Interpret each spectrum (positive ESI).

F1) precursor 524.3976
55.0548 17 C4H7+
59.0497 100 C3H7O+
67.0547 20 C5H7+
69.0702 44 C5H9+
71.0495 17 C4H7O+
73.0652 11
75.0443 15
79.0545 16 C6H7+
81.0701 49 C6H9+
83.0495 19 C5H7O+
85.0650 13
93.0701 30 C7H9+
95.0491 12
95.0856 36 C7H11+
105.0702 17 C8H9+
107.0856 47 C8H11+
109.0649 12
109.1013 37 C8H13+
111.0805 11 C7H11O+
119.0855 16 C9H11+
121.1014 19 C9H13+
123.1169 11 C9H15+
125.0962 23 C8H13O+
133.1013 18 C10H13+
135.1170 23 C10H15+
143.1064 15
147.1173 14 C11H15+
159.1172 11 C12H15+
Assignment: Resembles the [M+NH4]+ spectrum of alisol A 24-acetate (CC(=O)OC(C(O)CC(C)C1=C2CC(O)C3C4(C)CCC(=O)C(C)(C)C4CCC3(C)C2(C)CC1)C(C)(C)O, m/z 550.4102); the precursor differs by -C2H2. So [M+NH4]+ of C30H50O6. Treat the relationship as a lead only. Observed at 5.6 min.

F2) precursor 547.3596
57.0705 4 C4H9+
59.0497 17 C3H7O+
59.0609 5
67.0547 7 C5H7+
69.0702 6 C5H9+
71.0858 4 C5H11+
74.0968 4
79.0544 2 C6H7+
81.0702 7 C6H9+
83.0856 4 C6H11+
89.0597 2
93.0698 2 C7H9+
95.0856 15 C7H11+
97.0648 2 C6H9O+
107.0856 4 C8H11+
109.1012 11 C8H13+
115.0759 2 C6H11O2+
117.0914 6 C6H13O2+
119.0856 8 C9H11+
121.1011 6 C9H13+
133.1012 3 C10H13+
135.1169 4 C10H15+
207.1001 5 C10H16NaO3+
251.1260 4 C12H20NaO4+
319.2252 18
320.2269 2
375.2517 8
547.3611 100 C30H52NaO7+ (precursor)
Assignment: C30H52NaO7+; most likely C30H52O7 as [M+Na]+. No structure assigned. (p = 0.93). Observed at 5.6 min.

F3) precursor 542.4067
57.0704 29 C4H9+
59.0497 50 C3H7O+
67.0547 71 C5H7+
69.0703 31 C5H9+
71.0859 33 C5H11+
73.0287 34 C3H5O2+
81.0702 54 C6H9+
83.0858 30 C6H11+
89.0599 74
93.0700 28 C7H9+
95.0856 50 C7H11+
97.1013 16 C7H13+
107.0856 24 C8H11+
109.1014 93 C8H13+
111.0806 14 C7H11O+
119.0856 16 C9H11+
121.1013 26 C9H13+
123.1170 16 C9H15+
133.0859 19
135.1168 25 C10H15+
149.1330 14 C11H17+
155.1069 18 C9H15O2+
173.1173 32 C9H17O3+
229.1437 100 C12H21O4+
279.2315 16 C18H31O2+
353.2694 24 C21H37O4+ loss of C9H19NO3
507.3681 54 C30H51O6+ loss of H2O + NH3
508.3702 17
Assignment: C30H56NO7+; most likely C30H52O7 as [M+NH4]+. No structure assigned. (p = 0.96). Observed at 5.6 min.

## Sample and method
Mass spectrometer: Q Exactive
Preparation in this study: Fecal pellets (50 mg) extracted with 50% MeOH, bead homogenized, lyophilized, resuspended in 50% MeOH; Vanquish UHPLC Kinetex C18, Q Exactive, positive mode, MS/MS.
Sample metadata: material: bedding; run type: medium control
Project: ONR RatStudy
Accession: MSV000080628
